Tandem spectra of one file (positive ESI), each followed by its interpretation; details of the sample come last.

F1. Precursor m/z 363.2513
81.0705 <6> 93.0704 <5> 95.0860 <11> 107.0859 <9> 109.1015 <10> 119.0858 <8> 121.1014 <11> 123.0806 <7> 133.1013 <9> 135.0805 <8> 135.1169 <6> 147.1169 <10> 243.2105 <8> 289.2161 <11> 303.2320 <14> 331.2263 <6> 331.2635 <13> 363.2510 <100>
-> Unassigned. Elutes at 10.7 min.

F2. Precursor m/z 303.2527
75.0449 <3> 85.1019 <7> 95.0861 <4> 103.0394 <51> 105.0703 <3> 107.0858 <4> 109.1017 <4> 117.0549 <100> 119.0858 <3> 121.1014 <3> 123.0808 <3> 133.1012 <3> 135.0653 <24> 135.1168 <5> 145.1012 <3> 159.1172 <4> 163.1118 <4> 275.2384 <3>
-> Main product ions: 135.0653 C5H11O4+, 117.0549 C5H9O3+, 103.0394 C4H7O3+. Likely formula C17H34O4 ([M+H]+, ion C17H35O4+). Confidence 0.95. Elutes at 11.1 min.

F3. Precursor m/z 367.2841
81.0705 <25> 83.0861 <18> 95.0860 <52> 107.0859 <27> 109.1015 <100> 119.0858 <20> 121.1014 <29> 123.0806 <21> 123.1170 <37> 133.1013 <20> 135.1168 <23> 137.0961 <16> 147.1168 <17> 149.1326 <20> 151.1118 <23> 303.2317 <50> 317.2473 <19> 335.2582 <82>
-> Fragments: 303.2317 C20H31O2+, 123.1170 C9H15+, 109.1015 C8H13+, 95.0860 C7H11+. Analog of FA 18:2 ethyl ester; mass difference +58.0055, +C2H2O2. Formula C22H38O4, [M+H]+. The formula is firmer than the structure. Elutes at 10.9 min.

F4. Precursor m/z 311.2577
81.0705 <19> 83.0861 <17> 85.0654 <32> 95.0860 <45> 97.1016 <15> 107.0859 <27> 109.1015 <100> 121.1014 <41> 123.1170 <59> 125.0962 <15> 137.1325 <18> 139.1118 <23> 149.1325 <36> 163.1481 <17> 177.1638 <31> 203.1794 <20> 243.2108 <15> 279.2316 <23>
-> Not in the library, but it fragments like FA 18:2;O offset by +14.0157 = +CH2. That gives C19H34O3 ([M+H]+). The formula is firmer than the structure. Elutes at 10.9 min.

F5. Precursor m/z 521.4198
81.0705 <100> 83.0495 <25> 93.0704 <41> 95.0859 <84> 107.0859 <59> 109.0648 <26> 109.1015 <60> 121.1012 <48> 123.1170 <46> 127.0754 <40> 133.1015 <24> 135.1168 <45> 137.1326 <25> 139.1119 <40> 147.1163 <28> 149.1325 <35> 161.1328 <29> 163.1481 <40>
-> Main product ions: 109.1015 C8H13+, 107.0859 C8H11+, 95.0859 C7H11+, 81.0705 C6H9+. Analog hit: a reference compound | CC(=O)OC(C)(C)C1CCC(C)(C2CCC3(C)C2CCC2C4(C)CCC(O)C(C)(C)C4CCC23C)O1 | [M+H]+ | delta +18.0106 | +H2O. Ion formula C32H57O5+. The formula is firmer than the structure. Elutes at 12.7 min.

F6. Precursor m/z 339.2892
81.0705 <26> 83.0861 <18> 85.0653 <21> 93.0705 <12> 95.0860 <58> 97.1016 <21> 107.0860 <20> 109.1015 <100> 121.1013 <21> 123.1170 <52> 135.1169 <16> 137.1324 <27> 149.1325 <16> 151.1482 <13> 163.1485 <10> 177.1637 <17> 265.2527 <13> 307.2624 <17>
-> Main product ions: 137.1324 C10H17+, 123.1170 C9H15+, 109.1015 C8H13+, 95.0860 C7H11+. Ion formula C21H39O3+; adduct and structure open. Confidence 0.99. Elutes at 11.2 min.

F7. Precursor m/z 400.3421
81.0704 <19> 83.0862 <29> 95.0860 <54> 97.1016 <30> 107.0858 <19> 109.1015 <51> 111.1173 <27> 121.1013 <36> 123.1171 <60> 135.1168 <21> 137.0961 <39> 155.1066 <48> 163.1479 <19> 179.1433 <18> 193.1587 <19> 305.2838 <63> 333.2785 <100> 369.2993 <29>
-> Assigned ions: 333.2785 C22H37O2+, 305.2838 C21H37O+, 123.1171 C9H15+. Ion formula C23H46NO4+; adduct and structure open. Confidence 1.00. Elutes at 11.1 min.

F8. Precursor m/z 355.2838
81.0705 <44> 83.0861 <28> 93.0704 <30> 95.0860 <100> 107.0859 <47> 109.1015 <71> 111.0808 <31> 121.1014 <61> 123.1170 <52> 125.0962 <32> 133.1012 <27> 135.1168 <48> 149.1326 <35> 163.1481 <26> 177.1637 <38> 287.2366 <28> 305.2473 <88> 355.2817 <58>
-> Unknown. Elutes at 10.8 min.

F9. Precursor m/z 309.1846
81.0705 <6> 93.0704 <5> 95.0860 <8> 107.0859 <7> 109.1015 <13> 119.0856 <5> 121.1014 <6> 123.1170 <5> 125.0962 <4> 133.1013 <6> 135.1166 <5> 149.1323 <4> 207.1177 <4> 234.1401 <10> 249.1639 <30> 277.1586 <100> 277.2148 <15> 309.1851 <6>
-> Fragment formulas: 277.1586 C20H21O+, 249.1639 C19H21+, 109.1015 C8H13+. Ion formula C21H25O2+; adduct and structure open. Confidence 0.94. Elutes at 10.9 min.

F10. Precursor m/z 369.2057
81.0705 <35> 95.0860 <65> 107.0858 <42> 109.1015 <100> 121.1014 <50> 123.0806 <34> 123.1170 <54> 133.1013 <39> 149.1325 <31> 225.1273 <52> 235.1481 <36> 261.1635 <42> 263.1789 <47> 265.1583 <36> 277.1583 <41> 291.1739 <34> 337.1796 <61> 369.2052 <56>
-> Peaks explained: 337.1796 C22H25O3+, 109.1015 C8H13+, 95.0860 C7H11+. Ion formula C23H29O4+; adduct and structure open. Confidence 0.99. Elutes at 10.7 min.

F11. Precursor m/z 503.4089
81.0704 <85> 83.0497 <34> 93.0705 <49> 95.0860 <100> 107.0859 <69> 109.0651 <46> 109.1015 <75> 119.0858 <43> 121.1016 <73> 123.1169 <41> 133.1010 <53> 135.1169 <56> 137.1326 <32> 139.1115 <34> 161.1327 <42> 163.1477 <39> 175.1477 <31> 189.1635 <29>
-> Fragment formulas: 109.1015 C8H13+, 107.0859 C8H11+, 95.0860 C7H11+, 81.0704 C6H9+. Ion formula C32H55O4+; adduct and structure open. Confidence 0.99. Elutes at 11.2 min.

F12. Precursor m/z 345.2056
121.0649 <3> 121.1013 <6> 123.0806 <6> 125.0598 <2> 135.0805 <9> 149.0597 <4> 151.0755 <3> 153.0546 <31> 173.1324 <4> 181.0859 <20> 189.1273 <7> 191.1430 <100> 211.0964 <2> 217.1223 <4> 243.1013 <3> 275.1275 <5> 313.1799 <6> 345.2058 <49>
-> Main product ions: 313.1799 C20H25O3+, 191.1430 C13H19O+, 189.1273 C13H17O+, 181.0859 C10H13O3+, 153.0546 C8H9O3+, 135.0805 C9H11O+. Ion formula C21H29O4+; adduct and structure open. Confidence 1.00. Elutes at 11.0 min.

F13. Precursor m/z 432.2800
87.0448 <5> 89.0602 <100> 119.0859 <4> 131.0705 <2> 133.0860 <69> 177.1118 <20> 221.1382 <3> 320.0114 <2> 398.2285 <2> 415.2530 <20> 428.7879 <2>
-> Assigned ions: 177.1118 C8H17O4+, 119.0859 C9H11+, 89.0602 C4H9O2+, 87.0448 C4H7O2+. [M+NH4]+ of C18H38O10: Nonaethylene glycol, OCCOCCOCCOCCOCCOCCOCCOCCOCCO, or an isomer much like it. Class: Organooxygen compounds. Confidence 0.94. Elutes at 12.4 min.
Possible structures for C18H38O10 [M+NH4]+ (probability): Nonaethylene glycol, OCCOCCOCCOCCOCCOCCOCCOCCOCCO, p=0.44; something else, p=0.56

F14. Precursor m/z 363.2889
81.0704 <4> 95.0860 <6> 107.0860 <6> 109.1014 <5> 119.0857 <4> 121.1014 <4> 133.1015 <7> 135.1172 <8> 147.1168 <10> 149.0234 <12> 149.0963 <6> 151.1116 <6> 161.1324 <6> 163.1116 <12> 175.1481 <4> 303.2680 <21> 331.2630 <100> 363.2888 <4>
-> Assigned ions: 331.2630 C22H35O2+, 303.2680 C21H35O+, 163.1116 C11H15O+, 161.1324 C12H17+, 147.1168 C11H15+, 135.1172 C10H15+. Ion formula C23H39O3+; adduct and structure open. Confidence 1.00. Elutes at 11.4 min.

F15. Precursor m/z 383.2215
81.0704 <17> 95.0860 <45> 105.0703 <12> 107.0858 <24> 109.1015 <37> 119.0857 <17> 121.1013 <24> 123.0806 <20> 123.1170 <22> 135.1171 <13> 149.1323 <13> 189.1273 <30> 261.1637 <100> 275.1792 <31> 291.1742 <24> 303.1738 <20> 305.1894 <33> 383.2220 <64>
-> Fragment formulas: 261.1637 C20H21+, 95.0860 C7H11+. Ion formula C24H31O4+; adduct and structure open. Confidence 0.97. Elutes at 10.9 min.

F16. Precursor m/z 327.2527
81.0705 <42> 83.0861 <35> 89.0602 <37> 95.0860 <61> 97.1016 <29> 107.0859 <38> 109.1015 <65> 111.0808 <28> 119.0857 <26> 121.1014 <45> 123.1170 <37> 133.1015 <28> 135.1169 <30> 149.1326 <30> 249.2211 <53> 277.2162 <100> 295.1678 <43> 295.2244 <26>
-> Fragment formulas: 277.2162 C18H29O2+, 109.1015 C8H13+, 95.0860 C7H11+. Ion formula C19H35O4+; adduct and structure open. Class: Fatty Acyls. Confidence 1.00. Elutes at 10.7 min.

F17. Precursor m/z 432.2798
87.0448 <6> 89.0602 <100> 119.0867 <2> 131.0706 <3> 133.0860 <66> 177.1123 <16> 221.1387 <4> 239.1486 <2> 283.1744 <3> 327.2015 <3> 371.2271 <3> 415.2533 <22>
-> Fragments: 415.2533 C18H39O10+, 177.1123 C8H17O4+, 89.0602 C4H9O2+, 87.0448 C4H7O2+. [M+NH4]+ of C18H38O10: Nonaethylene glycol, OCCOCCOCCOCCOCCOCCOCCOCCOCCO, or an isomer much like it. Class: Organooxygen compounds. Confidence 0.94. Elutes at 12.0 min.
Possible structures for C18H38O10 [M+NH4]+ (probability): Nonaethylene glycol, OCCOCCOCCOCCOCCOCCOCCOCCOCCO, p=0.44; something else, p=0.56

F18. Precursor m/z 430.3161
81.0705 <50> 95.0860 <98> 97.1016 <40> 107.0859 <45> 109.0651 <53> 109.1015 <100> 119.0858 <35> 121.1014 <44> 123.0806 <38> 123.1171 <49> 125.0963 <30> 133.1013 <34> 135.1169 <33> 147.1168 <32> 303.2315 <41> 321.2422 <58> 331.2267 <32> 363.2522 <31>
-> Likely formula C23H40O6 ([M+NH4]+, ion C23H44NO6+). Confidence 0.91. Elutes at 10.7 min.

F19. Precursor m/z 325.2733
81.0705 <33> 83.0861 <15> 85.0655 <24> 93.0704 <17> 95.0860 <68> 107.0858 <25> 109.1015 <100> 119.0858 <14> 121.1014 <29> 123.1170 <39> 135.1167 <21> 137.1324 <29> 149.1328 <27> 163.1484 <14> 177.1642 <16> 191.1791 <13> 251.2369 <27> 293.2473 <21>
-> Main product ions: 109.1015 C8H13+, 95.0860 C7H11+. Ion formula C20H37O3+; adduct and structure open. Confidence 0.99. Elutes at 11.0 min.

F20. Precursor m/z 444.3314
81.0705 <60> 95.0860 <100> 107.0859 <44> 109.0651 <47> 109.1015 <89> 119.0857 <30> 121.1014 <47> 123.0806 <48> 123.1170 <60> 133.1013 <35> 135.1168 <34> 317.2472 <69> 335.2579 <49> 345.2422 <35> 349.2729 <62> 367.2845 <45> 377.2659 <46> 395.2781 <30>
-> Main product ions: 109.1015 C8H13+, 95.0860 C7H11+. Likely formula C24H42O6 ([M+NH4]+, ion C24H46NO6+). Confidence 0.95. Elutes at 10.7 min.

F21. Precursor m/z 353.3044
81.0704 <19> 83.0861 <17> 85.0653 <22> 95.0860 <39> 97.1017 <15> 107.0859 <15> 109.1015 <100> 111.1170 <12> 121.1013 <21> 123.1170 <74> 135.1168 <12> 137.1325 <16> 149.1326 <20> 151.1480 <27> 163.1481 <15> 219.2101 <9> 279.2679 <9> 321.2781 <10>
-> Fragment formulas: 151.1480 C11H19+, 123.1170 C9H15+, 109.1015 C8H13+, 95.0860 C7H11+. Ion formula C22H41O3+; adduct and structure open. Confidence 0.99. Elutes at 11.3 min.

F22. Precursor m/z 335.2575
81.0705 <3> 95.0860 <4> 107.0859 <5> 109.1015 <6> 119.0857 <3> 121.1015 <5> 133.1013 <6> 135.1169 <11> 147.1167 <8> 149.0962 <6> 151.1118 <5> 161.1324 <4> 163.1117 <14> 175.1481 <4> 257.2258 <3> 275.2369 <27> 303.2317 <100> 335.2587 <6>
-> Fragment formulas: 303.2317 C20H31O2+, 275.2369 C19H31O+, 163.1117 C11H15O+, 147.1167 C11H15+, 135.1169 C10H15+, 109.1015 C8H13+. Likely formula C21H34O3 ([M+H]+, ion C21H35O3+). Confidence 0.90. Elutes at 11.1 min.

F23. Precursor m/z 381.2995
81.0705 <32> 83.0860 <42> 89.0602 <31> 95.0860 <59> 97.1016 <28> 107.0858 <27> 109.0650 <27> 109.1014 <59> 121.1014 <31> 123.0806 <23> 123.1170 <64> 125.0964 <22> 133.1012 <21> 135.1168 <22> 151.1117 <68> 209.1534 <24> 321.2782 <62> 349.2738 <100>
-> Fragments: 349.2738 C22H37O3+, 151.1117 C10H15O+, 123.1170 C9H15+, 109.1014 C8H13+, 95.0860 C7H11+, 83.0860 C6H11+. Ion formula C23H41O4+; adduct and structure open. Confidence 1.00. Elutes at 11.0 min.

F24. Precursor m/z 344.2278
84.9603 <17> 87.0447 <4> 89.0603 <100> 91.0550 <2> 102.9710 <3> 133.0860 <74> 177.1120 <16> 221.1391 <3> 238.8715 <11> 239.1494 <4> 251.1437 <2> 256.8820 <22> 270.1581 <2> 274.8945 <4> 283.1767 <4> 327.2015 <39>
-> Main product ions: 327.2015 C14H31O8+, 177.1120 C8H17O4+, 89.0603 C4H9O2+. [M+NH4]+ of C14H30O8: heptaethylene glycol, OCCOCCOCCOCCOCCOCCOCCO, or an isomer much like it. Class: Organooxygen compounds. Confidence 0.95. Elutes at 13.2 min.
Possible structures for C14H30O8 [M+NH4]+ (probability): heptaethylene glycol, OCCOCCOCCOCCOCCOCCOCCO, p=0.46; something else, p=0.54

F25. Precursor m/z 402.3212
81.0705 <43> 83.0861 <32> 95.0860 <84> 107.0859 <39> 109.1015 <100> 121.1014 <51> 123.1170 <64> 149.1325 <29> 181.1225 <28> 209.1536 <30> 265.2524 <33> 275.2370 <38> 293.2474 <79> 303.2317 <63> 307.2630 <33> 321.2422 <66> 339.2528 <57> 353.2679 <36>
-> Peaks explained: 109.1015 C8H13+, 95.0860 C7H11+. Likely formula C22H40O5 ([M+NH4]+, ion C22H44NO5+). Confidence 0.98. Elutes at 10.9 min.

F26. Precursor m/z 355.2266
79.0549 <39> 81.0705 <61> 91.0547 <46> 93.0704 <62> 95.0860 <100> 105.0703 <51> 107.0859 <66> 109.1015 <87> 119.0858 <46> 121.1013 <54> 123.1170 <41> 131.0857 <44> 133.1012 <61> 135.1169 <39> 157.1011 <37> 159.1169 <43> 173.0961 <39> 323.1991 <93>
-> Fragment formulas: 109.1015 C8H13+, 107.0859 C8H11+, 95.0860 C7H11+. Ion formula C23H31O3+; adduct and structure open. Confidence 0.99. Elutes at 10.7 min.

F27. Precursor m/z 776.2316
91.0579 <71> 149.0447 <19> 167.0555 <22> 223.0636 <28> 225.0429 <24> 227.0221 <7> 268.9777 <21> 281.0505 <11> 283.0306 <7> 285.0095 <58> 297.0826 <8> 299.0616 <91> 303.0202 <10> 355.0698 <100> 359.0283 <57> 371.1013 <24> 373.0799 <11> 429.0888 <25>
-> No confident match or formula. Elutes at 12.4 min.

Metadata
Source given for the study: environmental samples
MS platform: Q Exactive
Material: seawater dissolved organic matter
Extract: PPL solid-phase extraction
Method: positive mode
Project: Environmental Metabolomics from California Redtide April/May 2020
